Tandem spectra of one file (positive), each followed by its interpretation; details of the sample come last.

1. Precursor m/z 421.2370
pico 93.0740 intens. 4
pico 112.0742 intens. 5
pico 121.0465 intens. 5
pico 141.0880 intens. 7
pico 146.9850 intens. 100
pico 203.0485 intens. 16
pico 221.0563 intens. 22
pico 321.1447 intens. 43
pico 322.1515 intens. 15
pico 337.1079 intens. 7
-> Ion C18H39NaO7P+, likely [M+Na]+ of C18H39O7P; structure open. Class: Organic phosphoric acids and derivatives. Retention 353 s.
Peaks:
146.9850 C4H4O4P+
221.0563 C6H15NaO5P+
321.1447 C12H27NaO6P+
Structure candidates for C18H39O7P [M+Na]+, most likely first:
Tri(butoxyethyl)phosphate, CCCCOCCOP(=O)(OCCOCCCC)OCCOCCCC: 17%
not listed: 83%

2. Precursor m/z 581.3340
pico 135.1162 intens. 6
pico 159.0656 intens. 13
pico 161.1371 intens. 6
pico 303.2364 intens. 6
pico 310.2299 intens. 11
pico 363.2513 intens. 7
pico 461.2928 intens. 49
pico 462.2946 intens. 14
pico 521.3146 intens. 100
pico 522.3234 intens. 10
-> Ion C29H50NaO10+, likely [M+Na]+ of C29H50O10; structure open. Retention 615 s.
Peaks:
159.0656 C7H11O4+
461.2928 C27H41O6+

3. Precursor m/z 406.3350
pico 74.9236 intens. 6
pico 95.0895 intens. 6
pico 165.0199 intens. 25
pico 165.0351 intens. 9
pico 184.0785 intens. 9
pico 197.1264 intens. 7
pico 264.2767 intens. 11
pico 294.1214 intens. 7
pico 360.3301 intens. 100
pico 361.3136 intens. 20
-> Composition C25H44NO3+; not identified further. Retention 650 s.
Peaks:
360.3301 C24H42NO+
361.3136 C24H41O2+

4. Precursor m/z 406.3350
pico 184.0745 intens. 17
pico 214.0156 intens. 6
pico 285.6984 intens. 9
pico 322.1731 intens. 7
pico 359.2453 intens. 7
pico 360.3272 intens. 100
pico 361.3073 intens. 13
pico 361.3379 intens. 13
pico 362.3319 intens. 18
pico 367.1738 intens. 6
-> Composition C25H44NO3+; not identified further. Retention 654 s.
Peaks:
360.3272 C24H42NO+
361.3379 C24H43NO+•

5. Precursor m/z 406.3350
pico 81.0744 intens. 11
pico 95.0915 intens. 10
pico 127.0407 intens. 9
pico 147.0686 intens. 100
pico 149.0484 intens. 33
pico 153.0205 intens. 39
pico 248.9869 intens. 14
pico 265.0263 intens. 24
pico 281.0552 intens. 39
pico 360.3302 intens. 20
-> Composition C25H44NO3+; not identified further. Retention 676 s.
Peaks:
127.0407 C6H7O3+
147.0686 C9H9NO+•
149.0484 C8H7NO2+•
360.3302 C24H42NO+
Structure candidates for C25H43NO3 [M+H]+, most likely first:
Minaxolone, CCOC1CC2(C)C(CCC3C4CCC(C(C)=O)C4(C)CC(N(C)C)C32)CC1O: 24%
not listed: 76%

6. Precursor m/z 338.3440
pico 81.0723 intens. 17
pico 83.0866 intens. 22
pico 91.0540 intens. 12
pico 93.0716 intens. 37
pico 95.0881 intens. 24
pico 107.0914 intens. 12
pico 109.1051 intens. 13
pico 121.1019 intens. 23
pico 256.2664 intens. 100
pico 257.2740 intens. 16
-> Composition C22H44NO+; not identified further. Retention 758 s.
Peaks:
83.0866 C6H11+
91.0540 C7H7+
121.1019 C9H13+
256.2664 C16H34NO+

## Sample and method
Instrument: Xevo G2 Q-Tof
Preparation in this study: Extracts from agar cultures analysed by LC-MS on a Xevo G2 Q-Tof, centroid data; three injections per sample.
Sample: medium: LB; run type: medium control
Data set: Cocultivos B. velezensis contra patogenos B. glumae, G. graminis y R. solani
